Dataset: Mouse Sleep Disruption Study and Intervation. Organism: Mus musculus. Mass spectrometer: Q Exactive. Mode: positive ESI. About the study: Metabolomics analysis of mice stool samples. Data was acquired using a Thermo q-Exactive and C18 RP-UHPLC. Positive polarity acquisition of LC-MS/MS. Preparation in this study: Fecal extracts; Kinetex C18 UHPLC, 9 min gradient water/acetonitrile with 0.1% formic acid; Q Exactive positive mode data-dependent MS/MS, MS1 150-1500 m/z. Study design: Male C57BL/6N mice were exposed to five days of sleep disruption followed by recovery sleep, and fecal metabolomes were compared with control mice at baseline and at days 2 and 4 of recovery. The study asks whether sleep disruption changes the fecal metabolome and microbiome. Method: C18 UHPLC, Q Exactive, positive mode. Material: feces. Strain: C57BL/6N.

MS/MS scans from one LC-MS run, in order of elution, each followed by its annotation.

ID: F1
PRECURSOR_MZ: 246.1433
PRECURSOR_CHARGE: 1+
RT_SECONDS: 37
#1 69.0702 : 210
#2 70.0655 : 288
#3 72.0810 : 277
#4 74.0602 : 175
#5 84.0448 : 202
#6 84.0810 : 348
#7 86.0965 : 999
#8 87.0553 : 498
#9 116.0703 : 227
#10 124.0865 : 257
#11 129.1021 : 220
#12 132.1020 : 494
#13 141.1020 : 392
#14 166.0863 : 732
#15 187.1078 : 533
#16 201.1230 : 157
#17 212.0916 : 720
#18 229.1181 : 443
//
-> Peaks explained: 187.1078 C8H15N2O3+, 166.0863 C9H12NO2+, 87.0553 C3H7N2O+, 86.0965 C5H12N+. Level 3: related to the [M+H]+ ion of aspartylleucine, CC(C)CC(NC(=O)C(N)CC(=O)O)C(=O)O, with +HN -O (-0.9840 Da). So [M+H]+ of C10H19N3O4. The link is tentative.

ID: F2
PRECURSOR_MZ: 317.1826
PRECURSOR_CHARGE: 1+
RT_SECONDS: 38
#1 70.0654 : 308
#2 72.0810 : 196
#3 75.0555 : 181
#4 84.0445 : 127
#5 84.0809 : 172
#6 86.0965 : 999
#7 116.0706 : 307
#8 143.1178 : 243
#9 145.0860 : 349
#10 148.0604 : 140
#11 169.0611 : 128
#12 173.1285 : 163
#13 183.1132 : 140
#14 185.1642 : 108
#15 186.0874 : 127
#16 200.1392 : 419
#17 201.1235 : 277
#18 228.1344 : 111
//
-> Peaks explained: 200.1392 C9H18N3O2+, 145.0860 C7H13O3+, 86.0965 C5H12N+, 70.0654 C4H8N+. Ion C13H25N4O5+, likely [M+H]+ of C13H24N4O5; structure open.

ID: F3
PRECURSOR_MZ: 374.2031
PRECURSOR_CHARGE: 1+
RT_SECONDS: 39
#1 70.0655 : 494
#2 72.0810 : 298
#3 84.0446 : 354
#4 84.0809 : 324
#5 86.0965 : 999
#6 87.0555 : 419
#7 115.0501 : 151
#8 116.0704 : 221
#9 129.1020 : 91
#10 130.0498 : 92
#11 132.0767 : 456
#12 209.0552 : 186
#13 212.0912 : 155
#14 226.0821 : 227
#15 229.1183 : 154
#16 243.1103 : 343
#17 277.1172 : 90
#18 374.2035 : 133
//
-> Ion C15H28N5O6+, likely [M+H]+ of C15H27N5O6; structure open. Class: Polypeptides.
Chance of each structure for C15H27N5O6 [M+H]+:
Asn-Gln-Ile, CCC(C)C(NC(=O)C(CCC(N)=O)NC(=O)C(N)CC(N)=O)C(=O)O 9%
Asn-Gln-Leu, CC(C)CC(NC(=O)C(CCC(N)=O)NC(=O)C(N)CC(N)=O)C(=O)O 7%
none of these 84%

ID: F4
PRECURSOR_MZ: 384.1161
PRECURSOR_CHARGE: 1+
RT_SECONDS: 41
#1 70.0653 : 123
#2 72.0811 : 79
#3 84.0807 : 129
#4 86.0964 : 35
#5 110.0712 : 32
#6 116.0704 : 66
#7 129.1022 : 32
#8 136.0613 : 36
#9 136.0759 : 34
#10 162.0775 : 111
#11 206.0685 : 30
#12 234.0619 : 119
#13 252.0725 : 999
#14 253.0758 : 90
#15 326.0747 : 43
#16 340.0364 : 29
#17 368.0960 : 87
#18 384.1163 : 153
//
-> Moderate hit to S-N6-succinyladenosine, O=C(O)CC(Nc1ncnc2c1ncn2C1OC(CO)C(O)C1O)C(=O)O; C14H17N5O8 as [M+H]+. The formula is firmer than the structure.

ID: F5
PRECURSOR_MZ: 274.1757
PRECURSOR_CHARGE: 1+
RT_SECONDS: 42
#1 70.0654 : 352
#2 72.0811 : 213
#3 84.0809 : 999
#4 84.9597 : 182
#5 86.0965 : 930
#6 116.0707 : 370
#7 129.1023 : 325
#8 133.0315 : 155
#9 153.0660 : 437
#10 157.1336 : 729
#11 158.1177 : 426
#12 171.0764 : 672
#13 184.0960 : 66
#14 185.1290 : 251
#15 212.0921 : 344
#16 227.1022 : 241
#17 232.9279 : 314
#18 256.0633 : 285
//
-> Main product ions: 157.1336 C8H17N2O+, 86.0965 C5H12N+, 84.0809 C5H10N+. Ion C12H24N3O4+, likely [M+H]+ of C12H23N3O4; structure open.

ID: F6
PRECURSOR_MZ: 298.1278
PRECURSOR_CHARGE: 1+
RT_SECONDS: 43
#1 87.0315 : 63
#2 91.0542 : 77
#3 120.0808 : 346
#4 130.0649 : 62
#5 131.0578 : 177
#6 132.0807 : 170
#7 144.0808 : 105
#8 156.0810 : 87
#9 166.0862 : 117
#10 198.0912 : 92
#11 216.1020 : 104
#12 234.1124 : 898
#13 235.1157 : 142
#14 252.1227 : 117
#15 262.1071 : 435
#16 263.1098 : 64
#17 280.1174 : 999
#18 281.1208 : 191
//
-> Main product ions: 280.1174 C14H18NO5+, 262.1071 C14H16NO4+, 252.1227 C13H18NO4+, 234.1124 C13H16NO3+, 132.0807 C9H10N+, 120.0808 C8H10N+. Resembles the [M+H]+ spectrum of a known compound (O=CC(NC(Cc1ccccc1)C(=O)O)C(O)C(O)C(O)CO, m/z 328.1391); the precursor differs by -CH2O. So [M+H]+ of C14H19NO6. The link is tentative.

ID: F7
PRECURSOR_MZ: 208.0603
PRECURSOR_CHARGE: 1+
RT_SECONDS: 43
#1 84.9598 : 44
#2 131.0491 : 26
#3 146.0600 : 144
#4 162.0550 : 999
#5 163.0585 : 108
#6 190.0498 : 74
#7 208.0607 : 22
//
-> Fragments: 190.0498 C10H8NO3+, 162.0550 C9H8NO2+, 146.0600 C9H8NO+. Ion C10H10NO4+, likely [M+H]+ of C10H9NO4; structure open.

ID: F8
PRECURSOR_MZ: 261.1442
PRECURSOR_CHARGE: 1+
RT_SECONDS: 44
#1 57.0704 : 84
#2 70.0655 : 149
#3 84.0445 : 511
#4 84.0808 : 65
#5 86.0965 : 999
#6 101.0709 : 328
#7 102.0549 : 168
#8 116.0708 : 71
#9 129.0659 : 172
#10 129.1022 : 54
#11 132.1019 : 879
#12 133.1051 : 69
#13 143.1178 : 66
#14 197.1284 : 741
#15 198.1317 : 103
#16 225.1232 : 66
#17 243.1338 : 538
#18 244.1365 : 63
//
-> Main product ions: 197.1284 C10H17N2O2+, 132.1019 C6H14NO2+, 86.0965 C5H12N+. Ion C11H21N2O5+, likely [M+H]+ of C11H20N2O5; structure open.
Chance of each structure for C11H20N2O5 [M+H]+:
Glu-Leu, CC(C)CC(NC(=O)C(N)CCC(=O)O)C(=O)O 19%
glutamylisoleucine, CCC(C)C(NC(=O)C(N)CCC(=O)O)C(=O)O 10%
none of these 71%
